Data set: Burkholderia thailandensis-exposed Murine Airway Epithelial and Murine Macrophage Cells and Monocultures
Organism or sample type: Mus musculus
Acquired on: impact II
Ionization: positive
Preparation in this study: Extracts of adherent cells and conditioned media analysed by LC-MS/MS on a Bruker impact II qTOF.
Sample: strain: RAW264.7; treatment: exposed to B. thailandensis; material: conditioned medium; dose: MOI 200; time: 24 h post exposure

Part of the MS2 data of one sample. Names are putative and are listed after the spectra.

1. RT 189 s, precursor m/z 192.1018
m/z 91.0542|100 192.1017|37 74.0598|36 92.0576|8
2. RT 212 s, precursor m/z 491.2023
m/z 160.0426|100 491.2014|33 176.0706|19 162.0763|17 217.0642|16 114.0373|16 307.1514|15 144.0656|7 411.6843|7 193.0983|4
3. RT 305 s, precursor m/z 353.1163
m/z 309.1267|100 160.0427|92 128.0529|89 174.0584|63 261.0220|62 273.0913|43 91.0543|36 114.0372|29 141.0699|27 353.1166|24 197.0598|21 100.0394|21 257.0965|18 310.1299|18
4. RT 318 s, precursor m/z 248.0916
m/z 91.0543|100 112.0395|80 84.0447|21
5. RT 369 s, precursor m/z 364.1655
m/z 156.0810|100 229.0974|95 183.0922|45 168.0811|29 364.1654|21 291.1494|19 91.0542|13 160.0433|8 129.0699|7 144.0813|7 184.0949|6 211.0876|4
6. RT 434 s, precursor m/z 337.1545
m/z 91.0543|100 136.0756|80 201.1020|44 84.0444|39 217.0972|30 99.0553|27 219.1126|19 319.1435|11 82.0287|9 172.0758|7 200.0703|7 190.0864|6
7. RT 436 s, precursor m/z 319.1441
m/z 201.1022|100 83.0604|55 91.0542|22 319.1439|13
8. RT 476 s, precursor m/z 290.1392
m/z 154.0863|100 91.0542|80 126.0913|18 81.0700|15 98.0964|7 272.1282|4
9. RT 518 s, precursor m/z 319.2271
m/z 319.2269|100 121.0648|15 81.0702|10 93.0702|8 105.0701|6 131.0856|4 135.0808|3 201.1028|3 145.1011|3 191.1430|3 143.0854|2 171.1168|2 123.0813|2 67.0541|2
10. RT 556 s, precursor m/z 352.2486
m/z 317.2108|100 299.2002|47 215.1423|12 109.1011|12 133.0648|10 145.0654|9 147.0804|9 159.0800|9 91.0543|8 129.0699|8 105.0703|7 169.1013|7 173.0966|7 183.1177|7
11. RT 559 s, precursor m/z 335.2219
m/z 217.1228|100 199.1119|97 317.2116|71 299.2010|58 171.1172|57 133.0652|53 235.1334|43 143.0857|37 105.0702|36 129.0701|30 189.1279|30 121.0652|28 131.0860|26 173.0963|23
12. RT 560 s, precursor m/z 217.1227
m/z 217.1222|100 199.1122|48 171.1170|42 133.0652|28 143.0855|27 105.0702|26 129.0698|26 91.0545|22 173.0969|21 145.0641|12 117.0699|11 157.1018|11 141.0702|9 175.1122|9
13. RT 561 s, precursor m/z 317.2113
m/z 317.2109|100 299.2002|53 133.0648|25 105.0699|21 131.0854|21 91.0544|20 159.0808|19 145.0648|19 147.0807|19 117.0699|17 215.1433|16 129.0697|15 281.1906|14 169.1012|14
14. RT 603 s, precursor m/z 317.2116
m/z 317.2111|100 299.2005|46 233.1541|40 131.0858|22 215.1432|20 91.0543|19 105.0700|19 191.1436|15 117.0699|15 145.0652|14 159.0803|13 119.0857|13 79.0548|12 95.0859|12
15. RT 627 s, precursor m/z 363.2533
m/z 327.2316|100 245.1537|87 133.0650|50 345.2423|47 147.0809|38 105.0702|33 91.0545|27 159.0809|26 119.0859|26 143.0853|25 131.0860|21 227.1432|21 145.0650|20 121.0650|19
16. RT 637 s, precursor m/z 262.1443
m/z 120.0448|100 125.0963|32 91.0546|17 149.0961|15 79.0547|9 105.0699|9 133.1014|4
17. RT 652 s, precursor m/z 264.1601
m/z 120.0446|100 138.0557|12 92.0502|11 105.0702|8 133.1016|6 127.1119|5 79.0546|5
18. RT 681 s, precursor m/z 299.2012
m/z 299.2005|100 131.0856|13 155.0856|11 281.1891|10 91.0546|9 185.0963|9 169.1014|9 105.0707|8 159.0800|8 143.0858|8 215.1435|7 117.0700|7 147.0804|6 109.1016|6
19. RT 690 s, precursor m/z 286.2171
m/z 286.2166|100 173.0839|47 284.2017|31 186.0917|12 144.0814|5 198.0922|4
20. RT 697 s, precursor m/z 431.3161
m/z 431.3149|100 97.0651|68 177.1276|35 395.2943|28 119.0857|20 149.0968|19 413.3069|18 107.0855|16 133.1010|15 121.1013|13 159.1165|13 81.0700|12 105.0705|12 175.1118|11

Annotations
1 (192.1018): The ion is C11H14NO2+.
Fragment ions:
74.0598 = C3H8NO+
91.0542 = C7H7+
192.1017 = precursor
2 (491.2023): Unknown.
3 (353.1163): Ion C16H21N2O5S+, likely [M+H]+ of C16H20N2O5S; structure open. Likely class: Carboxylic acids and derivatives.
Chance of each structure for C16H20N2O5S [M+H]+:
47% Benzylpenicilloic acid, CC1(C)SC(C(NC(=O)Cc2ccccc2)C(=O)O)NC1C(=O)O
13% CC1(C)C(C(=O)O)N2C(=O)C(NC(=O)Cc3ccccc3)C2[SH]1O
4% CC1(C)SCC(NC(=O)OCc2ccccc2)C(=O)NC1C(=O)O
36% none of these
Fragment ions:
91.0543 = C7H7+
100.0394 = C4H6NO2+
114.0372 = C5H8NS+
128.0529 = C6H10NS+
141.0699 = C11H9+
160.0427 = C6H10NO2S+
174.0584 = C7H12NO2S+
257.0965 = C11H17N2O3S+
261.0220 = C13H9O4S+
273.0913 = C11H17N2O4S+
309.1267 = C15H21N2O3S+
353.1166 = precursor
4 (248.0916): Ion C13H14NO4+, likely [M+H]+ of C13H13NO4; structure open.
Chance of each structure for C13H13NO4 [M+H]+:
11% phenacyl 2-oxopyrrolidine-3-carboxylate, O=C(COC(=O)C1CCNC1=O)c1ccccc1
3% O=C(O)C1NC=CC(=O)C1OCc1ccccc1
86% none of these
Fragment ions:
84.0447 = C4H6NO+
91.0543 = C7H7+
112.0395 = C5H6NO2+
5 (364.1655): Ion C21H22N3O3+, likely [M+H]+ of C21H21N3O3; structure open.
Chance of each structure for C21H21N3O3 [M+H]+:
22% O=C(Cc1ccccc1)NCC1NC(C(=O)O)Cc2c1[nH]c1ccccc21 (in silico)
78% none of these
Fragment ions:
91.0542 = C7H7+
129.0699 = C10H9+
144.0813 = C10H10N+
156.0810 = C11H10N+
168.0811 = C12H10N+
183.0922 = C12H11N2+
211.0876 = C13H11N2O+
229.0974 = C13H13N2O2+
291.1494 = C19H19N2O+
364.1654 = precursor
6 (337.1545): The ion is C20H21N2O3+.
Fragment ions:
82.0287 = C4H4NO+
84.0444 = C4H6NO+
91.0543 = C7H7+
99.0553 = C4H7N2O+
136.0756 = C8H10NO+
172.0758 = C11H10NO+
190.0864 = C11H12NO2+
200.0703 = C12H10NO2+
201.1020 = C12H13N2O+
217.0972 = C12H13N2O2+
219.1126 = C12H15N2O2+
319.1435 = C20H19N2O2+
7 (319.1441): The ion is C20H19N2O2+. Another ion of the same compound would help confirm this.
Fragment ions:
83.0604 = C4H7N2+
91.0542 = C7H7+
201.1022 = C12H13N2O+
319.1439 = precursor
8 (290.1392): The ion is C16H20NO4+.
Fragment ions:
81.0700 = C6H9+
91.0542 = C7H7+
98.0964 = C6H12N+
126.0913 = C7H12NO+
154.0863 = C8H12NO2+
272.1282 = C16H18NO3+
9 (319.2271): The ion is C20H31O3+.
Chance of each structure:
13% CCCCCCC=CC1=C(CC=CCCCC(=O)O)C(=O)CC1 as [M+H]+
5% Prostaglandin A1, CCCCCC(O)C=CC1C=CC(=O)C1CCCCCCC(=O)O as [M+H-H2O]+
4% CCCCCC=CC=C1C(=O)CCC1CC=CCCCC(=O)O as [M+H]+
3% CCCCCC(O)C=CC1=C(CCCCCCC(=O)O)CCC1=O as [M+H-H2O]+
75% none of these
Fragment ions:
67.0541 = C5H7+
81.0702 = C6H9+
93.0702 = C7H9+
105.0701 = C8H9+
121.0648 = C8H9O+
123.0813 = C8H11O+
131.0856 = C10H11+
135.0808 = C9H11O+
143.0854 = C11H11+
145.1011 = C11H13+
171.1168 = C13H15+
191.1430 = C13H19O+
319.2269 = precursor
10 (352.2486): The ion is C20H34NO4+. Likely class: Fatty Acyls.
Fragment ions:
91.0543 = C7H7+
105.0703 = C8H9+
109.1011 = C8H13+
129.0699 = C10H9+
133.0648 = C9H9O+
145.0654 = C10H9O+
147.0804 = C10H11O+
159.0800 = C11H11O+
169.1013 = C13H13+
173.0966 = C12H13O+
183.1177 = C14H15+
299.2002 = C20H27O2+
317.2108 = C20H29O3+
11 (335.2219): The ion is C20H31O4+.
Fragment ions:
105.0702 = C8H9+
121.0652 = C8H9O+
129.0701 = C10H9+
131.0860 = C10H11+
133.0652 = C9H9O+
143.0857 = C11H11+
171.1172 = C13H15+
173.0963 = C12H13O+
189.1279 = C13H17O+
217.1228 = C14H17O2+
235.1334 = C14H19O3+
299.2010 = C20H27O2+
317.2116 = C20H29O3+
12 (217.1227): The ion is C14H17O2+.
Fragment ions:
91.0545 = C7H7+
105.0702 = C8H9+
117.0699 = C9H9+
129.0698 = C10H9+
133.0652 = C9H9O+
141.0702 = C11H9+
143.0855 = C11H11+
145.0641 = C10H9O+
157.1018 = C12H13+
171.1170 = C13H15+
173.0969 = C12H13O+
175.1122 = C12H15O+
199.1122 = C14H15O+
217.1222 = precursor
13 (317.2113): The ion is C20H29O3+.
Fragment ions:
91.0544 = C7H7+
105.0699 = C8H9+
117.0699 = C9H9+
129.0697 = C10H9+
131.0854 = C10H11+
133.0648 = C9H9O+
145.0648 = C10H9O+
147.0807 = C10H11O+
159.0808 = C11H11O+
169.1012 = C13H13+
215.1433 = C15H19O+
281.1906 = C20H25O+
299.2002 = C20H27O2+
317.2109 = precursor
14 (317.2116): The ion is C20H29O3+.
Fragment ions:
79.0548 = C6H7+
91.0543 = C7H7+
95.0859 = C7H11+
105.0700 = C8H9+
117.0699 = C9H9+
119.0857 = C9H11+
131.0858 = C10H11+
145.0652 = C10H9O+
159.0803 = C11H11O+
191.1436 = C13H19O+
215.1432 = C15H19O+
233.1541 = C15H21O2+
299.2005 = C20H27O2+
317.2111 = precursor
15 (363.2533): The ion is C22H35O4+.
Fragment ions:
91.0545 = C7H7+
105.0702 = C8H9+
119.0859 = C9H11+
121.0650 = C8H9O+
131.0860 = C10H11+
133.0650 = C9H9O+
143.0853 = C11H11+
145.0650 = C10H9O+
147.0809 = C10H11O+
159.0809 = C11H11O+
245.1537 = C16H21O2+
327.2316 = C22H31O2+
345.2423 = C22H33O3+
16 (262.1443): Ion C15H20NO3+, likely [M+H]+ of C15H19NO3; structure open.
Fragment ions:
79.0547 = C6H7+
91.0546 = C7H7+
105.0699 = C8H9+
120.0448 = C7H6NO+
125.0963 = C8H13O+
133.1014 = C10H13+
149.0961 = C10H13O+
17 (264.1601): Ion C15H22NO3+, likely [M+H]+ of C15H21NO3; structure open. Likely class: Benzene and substituted derivatives.
Chance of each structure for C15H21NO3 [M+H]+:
35% N-octanoylanthranilic acid, CCCCCCCC(=O)Nc1ccccc1C(=O)O
7% octanoyl 2-aminobenzoate, CCCCCCCC(=O)OC(=O)c1ccccc1N
58% none of these
Fragment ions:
79.0546 = C6H7+
92.0502 = C6H6N+
105.0702 = C8H9+
120.0446 = C7H6NO+
127.1119 = C8H15O+
133.1016 = C10H13+
138.0557 = C7H8NO2+
18 (299.2012): The ion is C20H27O2+. Another ion of the same compound would help confirm this.
Fragment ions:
91.0546 = C7H7+
105.0707 = C8H9+
109.1016 = C8H13+
117.0700 = C9H9+
131.0856 = C10H11+
143.0858 = C11H11+
147.0804 = C10H11O+
155.0856 = C12H11+
159.0800 = C11H11O+
169.1014 = C13H13+
185.0963 = C13H13O+
215.1435 = C15H19O+
281.1891 = C20H25O+
299.2005 = precursor
19 (286.2171): Putatively HMNQ (C19H27NO, [M+H]+): CCCCCCCCCc1nc2ccccc2c(O)c1C. Belongs to Organoheterocyclic compounds / Quinolines and derivatives.
Fragment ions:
144.0814 = C10H10N+
173.0839 = C11H11NO+•
186.0917 = C12H12NO+
286.2166 = precursor
20 (431.3161): The ion is C27H43O4+. Likely class: Steroids and steroid derivatives.
Fragment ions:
81.0700 = C6H9+
97.0651 = C6H9O+
105.0705 = C8H9+
107.0855 = C8H11+
119.0857 = C9H11+
121.1013 = C9H13+
133.1010 = C10H13+
149.0968 = C10H13O+
159.1165 = C12H15+
175.1118 = C12H15O+
177.1276 = C12H17O+
395.2943 = C27H39O2+
413.3069 = C27H41O3+
431.3149 = precursor
